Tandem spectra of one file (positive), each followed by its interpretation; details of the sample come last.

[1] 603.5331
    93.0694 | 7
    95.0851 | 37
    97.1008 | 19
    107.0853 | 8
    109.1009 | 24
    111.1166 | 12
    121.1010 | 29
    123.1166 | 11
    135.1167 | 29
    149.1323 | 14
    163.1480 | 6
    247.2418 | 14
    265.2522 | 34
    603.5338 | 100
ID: C39H71O4+; most likely C39H72O5 as [M+H-H2O]+. No structure assigned. Likely class: Glycerolipids. Retention time: 1029 s.
Fragment ions: 603.5338: C39H71O4+ (precursor); 265.2522: C18H33O+; 247.2418: C18H31+; 163.1480: C12H19+; 149.1323: C11H17+; 135.1167: C10H15+; 123.1166: C9H15+; 121.1010: C9H13+; 111.1166: C8H15+; 109.1009: C8H13+; 107.0853: C8H11+; 97.1008: C7H13+; 95.0851: C7H11+; 93.0694: C7H9+

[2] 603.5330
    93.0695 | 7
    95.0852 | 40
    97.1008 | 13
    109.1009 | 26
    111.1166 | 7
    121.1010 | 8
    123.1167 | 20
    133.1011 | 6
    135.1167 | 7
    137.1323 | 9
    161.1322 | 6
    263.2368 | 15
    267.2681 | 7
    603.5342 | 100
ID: C39H71O4+; most likely C39H72O5 as [M+H-H2O]+. No structure assigned. Likely class: Glycerolipids. Retention time: 1049 s.
Fragment ions: 603.5342: C39H71O4+ (precursor); 267.2681: C18H35O+; 263.2368: C18H31O+; 161.1322: C12H17+; 137.1323: C10H17+; 135.1167: C10H15+; 133.1011: C10H13+; 123.1167: C9H15+; 121.1010: C9H13+; 111.1166: C8H15+; 109.1009: C8H13+; 97.1008: C7H13+; 95.0852: C7H11+; 93.0695: C7H9+

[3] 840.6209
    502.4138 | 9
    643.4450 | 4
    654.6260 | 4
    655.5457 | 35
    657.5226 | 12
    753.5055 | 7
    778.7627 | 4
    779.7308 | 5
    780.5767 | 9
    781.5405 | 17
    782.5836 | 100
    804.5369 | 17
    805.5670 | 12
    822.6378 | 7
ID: Unknown. Retention time: 1057 s.

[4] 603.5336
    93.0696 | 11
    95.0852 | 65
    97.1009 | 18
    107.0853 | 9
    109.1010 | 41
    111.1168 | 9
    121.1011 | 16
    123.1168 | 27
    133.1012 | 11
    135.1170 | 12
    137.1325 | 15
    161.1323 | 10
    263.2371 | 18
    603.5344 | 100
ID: C39H71O4+; most likely C39H72O5 as [M+H-H2O]+. No structure assigned. Likely class: Glycerolipids. Retention time: 1060 s.
Fragment ions: 603.5344: C39H71O4+ (precursor); 263.2371: C18H31O+; 161.1323: C12H17+; 137.1325: C10H17+; 135.1170: C10H15+; 133.1012: C10H13+; 123.1168: C9H15+; 121.1011: C9H13+; 111.1168: C8H15+; 109.1010: C8H13+; 107.0853: C8H11+; 97.1009: C7H13+; 95.0852: C7H11+; 93.0696: C7H9+

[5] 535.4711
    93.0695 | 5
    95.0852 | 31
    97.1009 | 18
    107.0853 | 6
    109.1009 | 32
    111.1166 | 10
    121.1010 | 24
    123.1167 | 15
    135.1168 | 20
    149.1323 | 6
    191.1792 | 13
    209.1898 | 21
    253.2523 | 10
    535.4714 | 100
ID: The ion is C34H63O4+. Likely class: Glycerolipids. Retention time: 1074 s.
Fragment ions: 535.4714: C34H63O4+ (precursor); 253.2523: C17H33O+; 209.1898: C14H25O+; 191.1792: C14H23+; 149.1323: C11H17+; 135.1168: C10H15+; 123.1167: C9H15+; 121.1010: C9H13+; 111.1166: C8H15+; 109.1009: C8H13+; 107.0853: C8H11+; 97.1009: C7H13+; 95.0852: C7H11+; 93.0695: C7H9+

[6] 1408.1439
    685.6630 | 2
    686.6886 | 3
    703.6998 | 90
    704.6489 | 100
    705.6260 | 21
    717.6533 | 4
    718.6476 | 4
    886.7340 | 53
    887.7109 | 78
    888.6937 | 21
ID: No annotation. Retention time: 1091 s.

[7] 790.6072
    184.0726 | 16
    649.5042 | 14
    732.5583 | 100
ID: Unknown. Retention time: 1098 s.

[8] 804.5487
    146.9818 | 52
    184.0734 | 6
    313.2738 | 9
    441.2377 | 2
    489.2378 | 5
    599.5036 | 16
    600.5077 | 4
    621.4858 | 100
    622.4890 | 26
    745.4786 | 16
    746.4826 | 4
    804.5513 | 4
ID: C44H80NNaO8P+; most likely C44H80NO8P as [M+Na]+. No structure assigned. Likely class: Glycerophospholipids. Retention time: 1112 s.
Fragment ions: 804.5513: C44H80NNaO8P+ (precursor); 745.4786: C41H71NaO8P+; 599.5036: C39H67O4+; 489.2378: C25H39NaO6P+; 313.2738: C19H37O3+; 146.9818: C2H5NaO4P+

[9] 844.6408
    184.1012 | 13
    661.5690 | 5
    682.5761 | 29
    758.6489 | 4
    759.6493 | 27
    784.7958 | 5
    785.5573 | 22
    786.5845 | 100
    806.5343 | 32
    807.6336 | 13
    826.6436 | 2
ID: Not annotated. Retention time: 1145 s.

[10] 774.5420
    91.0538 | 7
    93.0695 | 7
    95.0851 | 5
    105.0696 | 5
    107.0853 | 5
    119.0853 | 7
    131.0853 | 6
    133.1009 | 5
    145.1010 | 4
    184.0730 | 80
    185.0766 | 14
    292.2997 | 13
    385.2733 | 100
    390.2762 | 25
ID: The ion is C45H77NO7P+. Likely class: Glycerophospholipids. Retention time: 1184 s.
Fragment ions: 390.2762: C20H41NO4P+; 385.2733: C25H37O3+; 292.2997: C20H38N+; 184.0730: C5H15NO4P+; 145.1010: C11H13+; 133.1009: C10H13+; 131.0853: C10H11+; 119.0853: C9H11+; 107.0853: C8H11+; 105.0696: C8H9+; 95.0851: C7H11+; 93.0695: C7H9+; 91.0538: C7H7+

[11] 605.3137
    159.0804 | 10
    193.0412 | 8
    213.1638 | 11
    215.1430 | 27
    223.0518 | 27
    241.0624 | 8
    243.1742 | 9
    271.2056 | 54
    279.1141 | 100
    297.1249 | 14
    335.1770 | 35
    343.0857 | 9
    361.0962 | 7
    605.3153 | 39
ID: Putatively Bis (2,4-di-tert-butylphenyl) pentaerythritol diphosphite (C33H50O6P2, [M+H]+): O(c1ccc(C(C)(C)C)cc1C(C)(C)C)P1OCC2(COP(Oc3ccc(C(C)(C)C)cc3C(C)(C)C)OC2)CO1. Retention time: 1210 s.
Fragment ions: 605.3153: C33H51O6P2+ (precursor); 335.1770: C19H28O3P+; 279.1141: C15H20O3P+; 271.2056: C19H27O+; 243.1742: C17H23O+; 223.0518: C11H12O3P+; 215.1430: C15H19O+; 213.1638: C16H21+; 159.0804: C11H11O+

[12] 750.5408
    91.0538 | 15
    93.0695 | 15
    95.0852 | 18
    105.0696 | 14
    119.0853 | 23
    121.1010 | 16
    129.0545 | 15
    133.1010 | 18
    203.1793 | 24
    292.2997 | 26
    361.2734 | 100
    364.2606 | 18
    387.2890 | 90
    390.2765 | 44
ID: The ion is C43H77NO7P+. Likely class: Glycerophospholipids. Retention time: 1212 s.
Fragment ions: 390.2765: C20H41NO4P+; 387.2890: C25H39O3+; 364.2606: C18H39NO4P+; 361.2734: C23H37O3+; 292.2997: C20H38N+; 203.1793: C15H23+; 133.1010: C10H13+; 129.0545: C6H9O3+; 121.1010: C9H13+; 119.0853: C9H11+; 105.0696: C8H9+; 95.0852: C7H11+; 93.0695: C7H9+; 91.0538: C7H7+

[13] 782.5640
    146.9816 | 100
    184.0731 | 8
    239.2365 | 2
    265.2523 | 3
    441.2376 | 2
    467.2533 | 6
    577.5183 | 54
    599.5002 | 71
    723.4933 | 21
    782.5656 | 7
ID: Lipid PC 34:1 (C42H82NO8P, [M+Na]+); chains and positions are not fixed. Retention time: 1216 s.
Fragment ions: 782.5656: C42H82NNaO8P+ (precursor); 723.4933: C39H73NaO8P+; 467.2533: C23H41NaO6P+; 146.9816: C2H5NaO4P+

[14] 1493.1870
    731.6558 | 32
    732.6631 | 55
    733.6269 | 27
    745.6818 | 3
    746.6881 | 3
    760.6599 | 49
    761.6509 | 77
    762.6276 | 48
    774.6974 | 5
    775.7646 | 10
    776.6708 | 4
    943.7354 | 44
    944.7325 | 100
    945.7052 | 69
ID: No confident match or formula. Retention time: 1218 s.

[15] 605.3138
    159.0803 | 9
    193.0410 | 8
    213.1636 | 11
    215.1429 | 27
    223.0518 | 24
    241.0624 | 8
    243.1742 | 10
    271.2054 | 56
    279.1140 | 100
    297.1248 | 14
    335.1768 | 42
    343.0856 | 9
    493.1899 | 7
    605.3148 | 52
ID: Neutral formula C33H50O6P2 ([M+H]+); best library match Bis (2,4-di-tert-butylphenyl) pentaerythritol diphosphite, SMILES CC(C)(C)c1ccc(OP2OCC3(CO2)COP(Oc2ccc(C(C)(C)C)cc2C(C)(C)C)OC3)c(C(C)(C)C)c1. Retention time: 1220 s.
Fragment ions: 605.3148: C33H51O6P2+ (precursor); 335.1768: C19H28O3P+; 279.1140: C15H20O3P+; 271.2054: C19H27O+; 243.1742: C17H23O+; 223.0518: C11H12O3P+; 215.1429: C15H19O+; 213.1636: C16H21+; 159.0803: C11H11O+

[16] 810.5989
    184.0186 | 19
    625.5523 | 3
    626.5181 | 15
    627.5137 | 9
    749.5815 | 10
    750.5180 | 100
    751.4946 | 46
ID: The ion is C46H85NO8P+. Likely class: Glycerophospholipids. Retention time: 1248 s.
Fragment ions: 750.5180: C43H75O8P+•; 749.5815: C45H82O6P+; 627.5137: C44H67O2+

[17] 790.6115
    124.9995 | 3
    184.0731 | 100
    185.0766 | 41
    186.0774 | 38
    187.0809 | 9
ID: Not annotated. Retention time: 1248 s.

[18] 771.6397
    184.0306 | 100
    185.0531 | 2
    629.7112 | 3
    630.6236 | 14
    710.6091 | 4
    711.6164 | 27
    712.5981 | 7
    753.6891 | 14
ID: No confident match or formula. Retention time: 1290 s.

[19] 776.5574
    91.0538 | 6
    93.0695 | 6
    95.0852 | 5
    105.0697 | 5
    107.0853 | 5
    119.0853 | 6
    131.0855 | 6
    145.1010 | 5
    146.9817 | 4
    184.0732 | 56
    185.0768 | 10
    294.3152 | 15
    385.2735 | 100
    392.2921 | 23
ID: The ion is C45H79NO7P+. Likely class: Glycerophospholipids. Retention time: 1290 s.
Fragment ions: 392.2921: C20H43NO4P+; 385.2735: C25H37O3+; 294.3152: C20H40N+; 184.0732: C5H15NO4P+; 145.1010: C11H13+; 131.0855: C10H11+; 119.0853: C9H11+; 107.0853: C8H11+; 105.0697: C8H9+; 95.0852: C7H11+; 93.0695: C7H9+; 91.0538: C7H7+

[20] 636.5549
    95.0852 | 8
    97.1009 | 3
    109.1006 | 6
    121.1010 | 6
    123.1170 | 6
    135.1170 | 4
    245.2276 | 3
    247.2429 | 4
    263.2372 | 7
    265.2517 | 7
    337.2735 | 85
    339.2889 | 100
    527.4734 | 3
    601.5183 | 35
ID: Level 3: DG 18:1_18:2 | C39H70O5 | [M+NH4]+. Retention time: 1341 s.
Fragment ions: 601.5183: C39H69O4+; 339.2889: C21H39O3+; 337.2735: C21H37O3+; 265.2517: C18H33O+; 263.2372: C18H31O+; 135.1170: C10H15+; 123.1170: C9H15+; 121.1010: C9H13+; 109.1006: C8H13+; 95.0852: C7H11+

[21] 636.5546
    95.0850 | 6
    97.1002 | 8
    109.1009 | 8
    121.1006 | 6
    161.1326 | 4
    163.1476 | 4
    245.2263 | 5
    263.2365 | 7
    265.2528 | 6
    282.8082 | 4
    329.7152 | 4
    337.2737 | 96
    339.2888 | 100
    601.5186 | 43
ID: diacylglycerol; DG 18:1_18:2; C39H70O5; [M+NH4]+. Retention time: 1349 s.
Fragment ions: 601.5186: C39H69O4+; 339.2888: C21H39O3+; 337.2737: C21H37O3+; 265.2528: C18H33O+; 263.2365: C18H31O+; 245.2263: C18H29+; 163.1476: C12H19+; 161.1326: C12H17+; 121.1006: C9H13+; 109.1009: C8H13+; 97.1002: C7H13+; 95.0850: C7H11+

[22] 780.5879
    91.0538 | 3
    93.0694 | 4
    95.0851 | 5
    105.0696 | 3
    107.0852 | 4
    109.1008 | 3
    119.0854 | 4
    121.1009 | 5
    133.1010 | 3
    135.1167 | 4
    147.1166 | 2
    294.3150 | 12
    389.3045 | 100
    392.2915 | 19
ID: The ion is C45H83NO7P+. Likely class: Glycerophospholipids. Retention time: 1359 s.
Fragment ions: 392.2915: C20H43NO4P+; 389.3045: C25H41O3+; 294.3150: C20H40N+; 121.1009: C9H13+; 95.0851: C7H11+; 93.0694: C7H9+

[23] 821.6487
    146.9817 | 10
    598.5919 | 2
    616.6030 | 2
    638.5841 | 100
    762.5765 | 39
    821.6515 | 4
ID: C46H91N2NaO6P+; most likely C46H91N2O6P as [M+Na]+. No structure assigned. Likely class: Sphingolipids. Retention time: 1366 s.
Fragment ions: 821.6515: C46H91N2NaO6P+ (precursor); 762.5765: C43H82NNaO6P+; 146.9817: C2H5NaO4P+

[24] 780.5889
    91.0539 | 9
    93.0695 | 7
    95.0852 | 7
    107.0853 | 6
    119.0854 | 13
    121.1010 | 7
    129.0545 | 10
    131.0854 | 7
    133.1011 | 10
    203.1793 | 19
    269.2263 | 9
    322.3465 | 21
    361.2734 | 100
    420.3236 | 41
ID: The ion is C45H83NO7P+. Likely class: Glycerophospholipids. Retention time: 1378 s.
Fragment ions: 361.2734: C23H37O3+; 322.3465: C22H44N+; 269.2263: C20H29+; 203.1793: C15H23+; 133.1011: C10H13+; 131.0854: C10H11+; 129.0545: C6H9O3+; 121.1010: C9H13+; 119.0854: C9H11+; 107.0853: C8H11+; 95.0852: C7H11+; 93.0695: C7H9+; 91.0539: C7H7+

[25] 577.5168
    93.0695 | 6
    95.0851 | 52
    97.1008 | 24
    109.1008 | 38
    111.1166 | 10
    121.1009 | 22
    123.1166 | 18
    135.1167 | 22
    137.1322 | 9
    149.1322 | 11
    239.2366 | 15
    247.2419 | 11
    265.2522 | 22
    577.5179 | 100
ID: The ion is C37H69O4+. Likely class: Glycerolipids. Retention time: 1393 s.
Fragment ions: 577.5179: C37H69O4+ (precursor); 265.2522: C18H33O+; 247.2419: C18H31+; 239.2366: C16H31O+; 149.1322: C11H17+; 137.1322: C10H17+; 135.1167: C10H15+; 123.1166: C9H15+; 121.1009: C9H13+; 111.1166: C8H15+; 109.1008: C8H13+; 97.1008: C7H13+; 95.0851: C7H11+; 93.0695: C7H9+

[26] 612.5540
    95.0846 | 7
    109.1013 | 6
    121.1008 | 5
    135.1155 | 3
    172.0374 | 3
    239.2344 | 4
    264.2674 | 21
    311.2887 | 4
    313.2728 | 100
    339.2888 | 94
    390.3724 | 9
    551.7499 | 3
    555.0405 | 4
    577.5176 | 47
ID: The ion is C37H74NO5+. Likely class: Glycerolipids. Retention time: 1394 s.
Fragment ions: 577.5176: C37H69O4+; 339.2888: C21H39O3+; 313.2728: C19H37O3+; 264.2674: C18H34N+; 121.1008: C9H13+; 109.1013: C8H13+; 95.0846: C7H11+

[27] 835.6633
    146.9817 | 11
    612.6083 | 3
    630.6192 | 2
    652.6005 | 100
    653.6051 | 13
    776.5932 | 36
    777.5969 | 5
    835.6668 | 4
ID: Lipid SM 42:2;O2 (C47H93N2O6P, [M+Na]+); chains and positions are not fixed. Retention time: 1396 s.
Fragment ions: 835.6668: C47H93N2NaO6P+ (precursor); 776.5932: C44H84NNaO6P+; 146.9817: C2H5NaO4P+

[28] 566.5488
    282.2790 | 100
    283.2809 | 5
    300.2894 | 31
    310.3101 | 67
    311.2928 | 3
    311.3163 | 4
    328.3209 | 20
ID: C36H72NO3+; most likely C36H71NO3 as [M+H]+. No structure assigned. Likely class: Fatty Acyls. Retention time: 1402 s.
Fragment ions: 328.3209: C20H42NO2+; 310.3101: C20H40NO+; 300.2894: C18H38NO2+; 282.2790: C18H36NO+
Structure candidates for C36H71NO3 [M+H]+, most likely first: N-hexadecanoyl-N-(2-hydroxyethyl)octadecanamide, CCCCCCCCCCCCCCCCCC(=O)N(CCO)C(=O)CCCCCCCCCCCCCCC (0.06); CCCCCCCCCCCCCCCCCC(=O)NCCOC(=O)CCCCCCCCCCCCCCC (in silico) (0.03); CCCCCCCCCCCCCCCCCC(=O)OCCNC(=O)CCCCCCCCCCCCCCC (in silico) (0.03); other (0.88)

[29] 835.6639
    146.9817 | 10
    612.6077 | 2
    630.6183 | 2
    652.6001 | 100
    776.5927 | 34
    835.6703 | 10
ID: Lipid SM 42:2;O2 (C47H93N2O6P, [M+Na]+); chains and positions are not fixed. Retention time: 1405 s.
Fragment ions: 835.6703: C47H93N2NaO6P+ (precursor); 776.5927: C44H84NNaO6P+; 146.9817: C2H5NaO4P+

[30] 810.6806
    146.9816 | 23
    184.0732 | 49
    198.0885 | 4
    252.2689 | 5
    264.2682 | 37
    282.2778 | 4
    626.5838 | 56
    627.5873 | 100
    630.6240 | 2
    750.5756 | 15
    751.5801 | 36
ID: HexCer 18:1;O2/24:1, C48H91NO8, [M+H]+; hexosylceramide by its class-specific fragments. Retention time: 1409 s.
Fragment ions: 282.2778: C18H36NO+; 264.2682: C18H34N+; 252.2689: C17H34N+

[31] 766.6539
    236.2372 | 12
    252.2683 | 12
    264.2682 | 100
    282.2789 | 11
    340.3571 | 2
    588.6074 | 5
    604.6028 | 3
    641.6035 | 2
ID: C46H88NO7+; most likely C46H89NO8 as [M+H-H2O]+. No structure assigned. Retention time: 1416 s.
Fragment ions: 588.6074: C40H78NO+; 282.2789: C18H36NO+; 264.2682: C18H34N+; 252.2683: C17H34N+; 236.2372: C16H30N+

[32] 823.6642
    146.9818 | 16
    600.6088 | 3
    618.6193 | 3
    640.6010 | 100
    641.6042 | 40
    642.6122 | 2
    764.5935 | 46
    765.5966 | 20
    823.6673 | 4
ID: C46H93N2NaO6P+; most likely C46H93N2O6P as [M+Na]+. No structure assigned. Likely class: Sphingolipids. Retention time: 1418 s.
Fragment ions: 823.6673: C46H93N2NaO6P+ (precursor); 764.5935: C43H84NNaO6P+; 146.9818: C2H5NaO4P+

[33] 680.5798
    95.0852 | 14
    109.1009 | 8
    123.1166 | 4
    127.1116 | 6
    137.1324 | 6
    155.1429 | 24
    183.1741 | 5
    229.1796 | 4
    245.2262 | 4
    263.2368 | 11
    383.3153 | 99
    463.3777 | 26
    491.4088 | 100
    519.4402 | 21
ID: Level 3: TG 38:2 | C41H74O6 | [M+NH4]+. Retention time: 1420 s.
Fragment ions: 519.4402: C33H59O4+; 491.4088: C31H55O4+; 463.3777: C29H51O4+; 383.3153: C23H43O4+; 263.2368: C18H31O+; 183.1741: C12H23O+; 155.1429: C10H19O+; 137.1324: C10H17+; 127.1116: C8H15O+; 109.1009: C8H13+; 95.0852: C7H11+

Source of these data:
Sample origin: Homo sapiens
Acquired on: LTQ Velos ETD
This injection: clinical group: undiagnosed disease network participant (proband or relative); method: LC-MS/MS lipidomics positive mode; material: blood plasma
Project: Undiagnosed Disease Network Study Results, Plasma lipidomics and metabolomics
